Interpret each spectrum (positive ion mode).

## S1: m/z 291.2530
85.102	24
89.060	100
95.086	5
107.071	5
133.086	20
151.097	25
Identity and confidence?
Composition C16H35O4+; not identified further. Observed at 620 s.
Fragment ions: 85.102: C6H13+ | 95.086: C7H11+ | 107.071: C4H11O3+ | 151.097: C6H15O4+

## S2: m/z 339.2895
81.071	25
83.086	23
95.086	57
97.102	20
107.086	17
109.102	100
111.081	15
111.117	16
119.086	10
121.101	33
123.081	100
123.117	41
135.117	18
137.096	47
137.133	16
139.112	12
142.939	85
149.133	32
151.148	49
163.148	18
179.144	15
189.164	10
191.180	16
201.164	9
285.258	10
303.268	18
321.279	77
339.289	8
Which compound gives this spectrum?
Composition C21H39O3+; not identified further. Observed at 644 s.
Fragment ions: 81.071: C6H9+ | 83.086: C6H11+ | 95.086: C7H11+ | 97.102: C7H13+ | 107.086: C8H11+ | 109.102: C8H13+ | 111.081: C7H11O+ | 111.117: C8H15+ | 119.086: C9H11+ | 121.101: C9H13+ | 123.081: C8H11O+ | 123.117: C9H15+ | 135.117: C10H15+ | 137.096: C9H13O+ | 137.133: C10H17+ | 139.112: C9H15O+ | 149.133: C11H17+ | 151.148: C11H19+ | 163.148: C12H19+ | 179.144: C12H19O+ | 191.180: C14H23+ | 285.258: C21H33+ (loss of 3 H2O) | 303.268: C21H35O+ (loss of 2 H2O) | 321.279: C21H37O2+ (loss of H2O) | 339.289: C21H39O3+ precursor

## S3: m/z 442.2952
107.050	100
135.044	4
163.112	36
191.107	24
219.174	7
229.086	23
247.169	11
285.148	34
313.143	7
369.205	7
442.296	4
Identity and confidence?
Likely formula C27H36O4 ([M+NH4]+, ion C27H40NO4+). Observed at 665 s.
Fragment ions: 107.050: C7H7O+ | 135.044: C8H7O2+ | 163.112: C11H15O+ | 191.107: C12H15O2+ | 219.174: C15H23O+ | 229.086: C14H13O3+ | 247.169: C16H23O2+ | 285.148: C18H21O3+ | 442.296: C27H40NO4+ precursor

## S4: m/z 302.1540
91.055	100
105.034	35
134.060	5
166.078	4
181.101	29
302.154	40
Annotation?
Composition C21H20NO+; not identified further. Observed at 615 s.
Fragment ions: 91.055: C7H7+ | 105.034: C7H5O+ | 134.060: C8H8NO+ | 181.101: C14H13+ | 302.154: C21H20NO+ precursor

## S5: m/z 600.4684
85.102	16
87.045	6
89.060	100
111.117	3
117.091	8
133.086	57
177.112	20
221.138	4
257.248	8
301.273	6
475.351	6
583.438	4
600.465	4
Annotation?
Likely formula C30H62O10 ([M+NH4]+, ion C30H66NO10+). Observed at 648 s.
Fragment ions: 85.102: C6H13+ | 87.045: C4H7O2+ | 89.060: C4H9O2+ | 117.091: C6H13O2+ | 133.086: C6H13O3+ | 177.112: C8H17O4+ | 257.248: C16H33O2+ | 301.273: C18H37O3+ | 600.465: C30H66NO10+ precursor
Chance of each structure for C30H62O10 [M+NH4]+: CCCCCCCCCCOCC(C)OCC(C)OCCOCCOCCOCCOCCOCCOCCO, p=51% | Polidocanol, CCCCCCCCCCCCOCCOCCOCCOCCOCCOCCOCCOCCOCCO, p=3% | something else, p=46%

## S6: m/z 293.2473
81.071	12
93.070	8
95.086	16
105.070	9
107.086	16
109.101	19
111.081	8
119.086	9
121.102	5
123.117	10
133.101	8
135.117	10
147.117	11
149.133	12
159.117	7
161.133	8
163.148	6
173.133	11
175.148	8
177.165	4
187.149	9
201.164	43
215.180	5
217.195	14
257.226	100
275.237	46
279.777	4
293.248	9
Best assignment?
Likely formula C19H32O2 ([M+H]+, ion C19H33O2+). Observed at 652 s.
Fragment ions: 81.071: C6H9+ | 93.070: C7H9+ | 95.086: C7H11+ | 105.070: C8H9+ | 107.086: C8H11+ | 109.101: C8H13+ | 111.081: C7H11O+ | 119.086: C9H11+ | 121.102: C9H13+ | 123.117: C9H15+ | 133.101: C10H13+ | 135.117: C10H15+ | 147.117: C11H15+ | 149.133: C11H17+ | 159.117: C12H15+ | 161.133: C12H17+ | 163.148: C12H19+ | 175.148: C13H19+ | 177.165: C13H21+ | 215.180: C16H23+ (loss of C3H10O2) | 217.195: C16H25+ (loss of C3H8O2) | 257.226: C19H29+ (loss of 2 H2O) | 275.237: C19H31O+ (loss of H2O) | 293.248: C19H33O2+ precursor

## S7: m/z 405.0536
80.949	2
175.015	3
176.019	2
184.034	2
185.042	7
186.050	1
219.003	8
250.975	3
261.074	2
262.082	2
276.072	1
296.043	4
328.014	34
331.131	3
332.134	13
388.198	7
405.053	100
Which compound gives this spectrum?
Likely formula C24H18ClS2 ([M]+, ion C24H18ClS2+). Observed at 572 s.
Fragment ions: 185.042: C12H9S+ | 219.003: C12H8ClS+ | 250.975: C12H8ClS2+ | 261.074: C18H13S+ | 296.043: C18H13ClS+• | 328.014: C18H13ClS2+• | 405.053: C24H18ClS2+ precursor
Chance of each structure for C24H18ClS2 [M]+: Clc1cc([S+](c2ccccc2)c2ccccc2)ccc1Sc1ccccc1 (in silico), p=5% | Clc1ccc(Sc2ccc([S+](c3ccccc3)c3ccccc3)cc2)cc1 (in silico), p=4% | Clc1cc(Sc2ccccc2)ccc1[S+](c1ccccc1)c1ccccc1 (in silico), p=3% | something else, p=88%

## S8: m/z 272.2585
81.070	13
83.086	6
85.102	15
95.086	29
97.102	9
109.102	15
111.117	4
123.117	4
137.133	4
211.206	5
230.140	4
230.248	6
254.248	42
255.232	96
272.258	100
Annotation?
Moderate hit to Myristoyl Ethanolamide, CCCCCCCCCCCCCC(=O)NCCO; C16H33NO2 as [M+H]+. The formula is firmer than the structure. In shorthand, NAE 14:0. Chain, branch and double-bond positions are not determined. Observed at 626 s.
Fragment ions: 81.070: C6H9+ | 83.086: C6H11+ | 85.102: C6H13+ | 95.086: C7H11+ | 97.102: C7H13+ | 109.102: C8H13+ | 111.117: C8H15+ | 123.117: C9H15+ | 211.206: C14H27O+ (loss of C2H7NO) | 254.248: C16H32NO+ (loss of H2O) | 255.232: C16H31O2+ (loss of NH3) | 272.258: C16H34NO2+ precursor

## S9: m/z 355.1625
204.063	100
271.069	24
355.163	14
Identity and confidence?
Isoxaben, CCC(C)(CC)c1cc(NC(=O)c2c(OC)cccc2OC)on1; C18H24N2O4, [M+Na]+. No standard was run. Observed at 590 s.
Fragment ions: 204.063: C9H11NNaO3+ | 271.069: C12H12N2NaO4+ (loss of C6H12) | 355.163: C18H24N2NaO4+ precursor
Chance of each structure for C18H24N2O4 [M+Na]+: Isoxaben, CCC(C)(CC)c1cc(NC(=O)c2c(OC)cccc2OC)on1, p=93% | something else, p=7%

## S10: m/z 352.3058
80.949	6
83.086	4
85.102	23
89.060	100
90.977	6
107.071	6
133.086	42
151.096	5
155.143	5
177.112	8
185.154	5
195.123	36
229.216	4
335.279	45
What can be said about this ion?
Likely formula C18H38O5 ([M+NH4]+, ion C18H42NO5+). Observed at 620 s.
Fragment ions: 83.086: C6H11+ | 85.102: C6H13+ | 107.071: C4H11O3+ | 151.096: C6H15O4+ | 155.143: C10H19O+ | 185.154: C11H21O2+ | 195.123: C8H19O5+ | 335.279: C18H39O5+ (loss of NH3)
Chance of each structure for C18H38O5 [M+NH4]+: 2-[2-[2-(2-decoxyethoxy)ethoxy]ethoxy]ethanol, CCCCCCCCCCOCCOCCOCCOCCO, p=37% | 2-[2-[2-[2-(8-methylnonoxy)ethoxy]ethoxy]ethoxy]ethanol, CC(C)CCCCCCCOCCOCCOCCOCCO, p=5% | something else, p=58%

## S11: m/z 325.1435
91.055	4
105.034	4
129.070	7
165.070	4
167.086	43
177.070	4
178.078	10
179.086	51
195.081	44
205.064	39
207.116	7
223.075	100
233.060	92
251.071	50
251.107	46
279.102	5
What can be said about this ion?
Likely formula C20H20O4 ([M+H]+, ion C20H21O4+). Observed at 616 s.
Fragment ions: 129.070: C10H9+ | 165.070: C13H9+ | 167.086: C13H11+ | 179.086: C14H11+ | 195.081: C14H11O+ | 205.064: C15H9O+ | 223.075: C15H11O2+ | 251.071: C16H11O3+ (loss of C4H10O) | 251.107: C17H15O2+ (loss of C3H6O2) | 279.102: C18H15O3+ (loss of C2H6O)
Chance of each structure for C20H20O4 [M+H]+: diethyl (E)-2,3-diphenylbut-2-enedioate, CCOC(=O)C(=C(C(=O)OCC)c1ccccc1)c1ccccc1, p=34% | something else, p=66%

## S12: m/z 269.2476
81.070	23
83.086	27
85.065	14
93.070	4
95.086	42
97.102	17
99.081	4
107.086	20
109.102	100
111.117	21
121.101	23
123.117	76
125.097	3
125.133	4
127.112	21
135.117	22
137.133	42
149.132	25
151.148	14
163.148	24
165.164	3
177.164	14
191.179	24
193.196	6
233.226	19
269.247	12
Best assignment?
Likely formula C17H32O2 ([M+H]+, ion C17H33O2+). Observed at 630 s.
Fragment ions: 81.070: C6H9+ | 83.086: C6H11+ | 85.065: C5H9O+ | 93.070: C7H9+ | 95.086: C7H11+ | 97.102: C7H13+ | 99.081: C6H11O+ | 107.086: C8H11+ | 109.102: C8H13+ | 111.117: C8H15+ | 121.101: C9H13+ | 123.117: C9H15+ | 127.112: C8H15O+ | 135.117: C10H15+ | 137.133: C10H17+ | 151.148: C11H19+ | 191.179: C14H23+ (loss of C3H10O2) | 193.196: C14H25+ (loss of C3H8O2) | 233.226: C17H29+ (loss of 2 H2O) | 269.247: C17H33O2+ precursor

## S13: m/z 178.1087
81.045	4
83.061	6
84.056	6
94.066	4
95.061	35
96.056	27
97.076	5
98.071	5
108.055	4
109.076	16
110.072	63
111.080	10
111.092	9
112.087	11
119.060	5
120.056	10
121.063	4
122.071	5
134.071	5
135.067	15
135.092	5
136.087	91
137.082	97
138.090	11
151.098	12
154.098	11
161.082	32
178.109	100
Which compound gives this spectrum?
Composition C8H12N5+; not identified further. Observed at 666 s.
Fragment ions: 81.045: C4H5N2+ (loss of C4H7N3) | 83.061: C4H7N2+ (loss of C4H5N3) | 84.056: C3H6N3+ (loss of C5H6N2) | 95.061: C5H7N2+ (loss of C3H5N3) | 96.056: C4H6N3+ (loss of C4H6N2) | 97.076: C5H9N2+ (loss of C3H3N3) | 98.071: C4H8N3+ (loss of C4H4N2) | 109.076: C6H9N2+ (loss of C2H3N3) | 110.072: C5H8N3+ (loss of C3H4N2) | 111.092: C6H11N2+ (loss of C2HN3) | 112.087: C5H10N3+ (loss of C3H2N2) | 119.060: C7H7N2+ (loss of CH5N3) | 120.056: C6H6N3+ (loss of C2H6N2) | 122.071: C6H8N3+ (loss of C2H4N2) | 134.071: C7H8N3+ (loss of CH4N2) | 135.067: C6H7N4+ (loss of C2H5N) | 136.087: C7H10N3+ (loss of CH2N2) | 137.082: C6H9N4+ (loss of C2H3N) | 151.098: C7H11N4+ (loss of HCN) | 161.082: C8H9N4+ (loss of NH3) | 178.109: C8H12N5+ precursor

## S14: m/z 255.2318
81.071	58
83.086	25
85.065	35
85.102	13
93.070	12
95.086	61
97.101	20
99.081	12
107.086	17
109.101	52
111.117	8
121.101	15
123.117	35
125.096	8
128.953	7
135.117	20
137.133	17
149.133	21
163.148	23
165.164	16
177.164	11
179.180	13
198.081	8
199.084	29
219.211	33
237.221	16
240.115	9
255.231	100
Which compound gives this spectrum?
Composition C16H31O2+; not identified further. Observed at 634 s.
Fragment ions: 81.071: C6H9+ | 83.086: C6H11+ | 85.065: C5H9O+ | 85.102: C6H13+ | 93.070: C7H9+ | 95.086: C7H11+ | 97.101: C7H13+ | 99.081: C6H11O+ | 107.086: C8H11+ | 109.101: C8H13+ | 111.117: C8H15+ | 121.101: C9H13+ | 123.117: C9H15+ | 125.096: C8H13O+ | 135.117: C10H15+ | 137.133: C10H17+ | 165.164: C12H21+ (loss of C4H10O2) | 177.164: C13H21+ (loss of C3H10O2) | 179.180: C13H23+ (loss of C3H8O2) | 219.211: C16H27+ (loss of 2 H2O) | 237.221: C16H29O+ (loss of H2O) | 255.231: C16H31O2+ precursor

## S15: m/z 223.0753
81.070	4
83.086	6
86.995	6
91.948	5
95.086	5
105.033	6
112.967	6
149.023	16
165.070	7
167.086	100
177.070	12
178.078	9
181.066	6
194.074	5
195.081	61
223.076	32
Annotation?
Composition C15H11O2+; not identified further. Observed at 612 s.
Fragment ions: 105.033: C7H5O+ | 165.070: C13H9+ (loss of C2H2O2) | 167.086: C13H11+ (loss of C2O2) | 177.070: C14H9+ (loss of CH2O2) | 181.066: C13H9O+ (loss of C2H2O) | 195.081: C14H11O+ (loss of CO) | 223.076: C15H11O2+ precursor

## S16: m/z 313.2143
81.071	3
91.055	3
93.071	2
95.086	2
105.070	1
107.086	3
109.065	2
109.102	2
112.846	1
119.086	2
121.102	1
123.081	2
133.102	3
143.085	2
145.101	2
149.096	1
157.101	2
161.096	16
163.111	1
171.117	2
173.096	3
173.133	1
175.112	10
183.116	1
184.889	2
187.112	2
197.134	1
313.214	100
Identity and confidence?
Composition C19H30NaO2+; not identified further. Another ion of the same compound would help confirm this. Observed at 645 s.
Fragment ions: 81.071: C6H9+ | 91.055: C7H7+ | 93.071: C7H9+ | 95.086: C7H11+ | 105.070: C8H9+ | 107.086: C8H11+ | 109.065: C7H9O+ | 109.102: C8H13+ | 119.086: C9H11+ | 121.102: C9H13+ | 123.081: C8H11O+ | 133.102: C10H13+ | 143.085: C11H11+ | 145.101: C11H13+ | 149.096: C10H13O+ | 157.101: C12H13+ | 161.096: C11H13O+ | 163.111: C11H15O+ | 171.117: C13H15+ | 173.096: C12H13O+ | 173.133: C13H17+ | 175.112: C12H15O+ | 187.112: C13H15O+ | 313.214: C19H30NaO2+ precursor

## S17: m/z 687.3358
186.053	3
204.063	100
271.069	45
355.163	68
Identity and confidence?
Composition C36H48N4NaO8+; not identified further. Observed at 585 s.
Fragment ions: 204.063: C9H11NNaO3+

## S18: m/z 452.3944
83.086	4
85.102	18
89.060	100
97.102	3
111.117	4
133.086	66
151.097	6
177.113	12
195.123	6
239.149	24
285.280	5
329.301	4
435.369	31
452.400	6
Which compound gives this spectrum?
Likely formula C24H50O6 ([M+NH4]+, ion C24H54NO6+). Class: Organooxygen compounds. Observed at 679 s.
Fragment ions: 85.102: C6H13+ | 151.097: C6H15O4+ | 195.123: C8H19O5+ | 239.149: C10H23O6+ | 435.369: C24H51O6+ (loss of NH3) | 452.400: C24H54NO6+ precursor
Chance of each structure for C24H50O6 [M+NH4]+: CCCCCCCCCCCCCCOCCOCCOCCOCCOCCO, p=54% | something else, p=46%

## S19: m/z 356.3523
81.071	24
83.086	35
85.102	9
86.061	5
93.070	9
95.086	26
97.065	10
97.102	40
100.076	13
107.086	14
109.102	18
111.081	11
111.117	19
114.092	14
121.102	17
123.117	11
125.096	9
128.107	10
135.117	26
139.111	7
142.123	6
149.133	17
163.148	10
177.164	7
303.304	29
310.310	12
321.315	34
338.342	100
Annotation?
Composition C22H46NO2+; not identified further. Observed at 669 s.
Fragment ions: 81.071: C6H9+ | 83.086: C6H11+ | 85.102: C6H13+ | 86.061: C4H8NO+ | 93.070: C7H9+ | 95.086: C7H11+ | 97.065: C6H9O+ | 97.102: C7H13+ | 100.076: C5H10NO+ | 107.086: C8H11+ | 109.102: C8H13+ | 111.081: C7H11O+ | 111.117: C8H15+ | 114.092: C6H12NO+ | 121.102: C9H13+ | 123.117: C9H15+ | 125.096: C8H13O+ | 128.107: C7H14NO+ | 135.117: C10H15+ | 139.111: C9H15O+ | 142.123: C8H16NO+ | 149.133: C11H17+ | 163.148: C12H19+ | 177.164: C13H21+ | 303.304: C22H39+ (loss of 2 H2O + NH3) | 310.310: C20H40NO+ (loss of C2H6O) | 321.315: C22H41O+ (loss of H2O + NH3) | 338.342: C22H44NO+ (loss of H2O)

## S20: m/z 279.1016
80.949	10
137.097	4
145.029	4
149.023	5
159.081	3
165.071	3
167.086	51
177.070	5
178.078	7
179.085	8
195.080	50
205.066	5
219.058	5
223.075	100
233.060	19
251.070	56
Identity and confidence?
Composition C18H15O3+; not identified further. Observed at 613 s.
Fragment ions: 149.023: C8H5O3+ | 167.086: C13H11+ | 177.070: C14H9+ | 179.085: C14H11+ | 195.080: C14H11O+ (loss of C4H4O2) | 205.066: C15H9O+ (loss of C3H6O2) | 223.075: C15H11O2+ (loss of C3H4O) | 233.060: C16H9O2+ (loss of C2H6O) | 251.070: C16H11O3+ (loss of C2H4)

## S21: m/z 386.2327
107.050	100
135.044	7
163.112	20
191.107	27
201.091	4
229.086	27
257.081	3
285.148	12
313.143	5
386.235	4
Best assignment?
Composition C23H32NO4+; not identified further. Observed at 645 s.
Fragment ions: 107.050: C7H7O+ | 135.044: C8H7O2+ | 163.112: C11H15O+ | 191.107: C12H15O2+ | 229.086: C14H13O3+ | 285.148: C18H21O3+ | 386.235: C23H32NO4+ precursor

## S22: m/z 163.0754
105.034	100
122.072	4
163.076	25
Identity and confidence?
Composition C10H11O2+; not identified further. Observed at 625 s.
Fragment ions: 105.034: C7H5O+ (loss of C3H6O) | 163.076: C10H11O2+ precursor
Chance of each structure for C10H10O2 [M+H]+: Benzoylacetone, CC(=O)CC(=O)c1ccccc1, p=48% | Allyl benzoate, C=CCOC(=O)c1ccccc1, p=10% | something else, p=42%

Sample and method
Acquired on: Q Exactive
Study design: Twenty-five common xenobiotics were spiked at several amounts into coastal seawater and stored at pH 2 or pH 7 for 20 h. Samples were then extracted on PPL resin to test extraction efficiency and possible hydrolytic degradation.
Run type: standard
Material: 25 xenobiotic standards
Title: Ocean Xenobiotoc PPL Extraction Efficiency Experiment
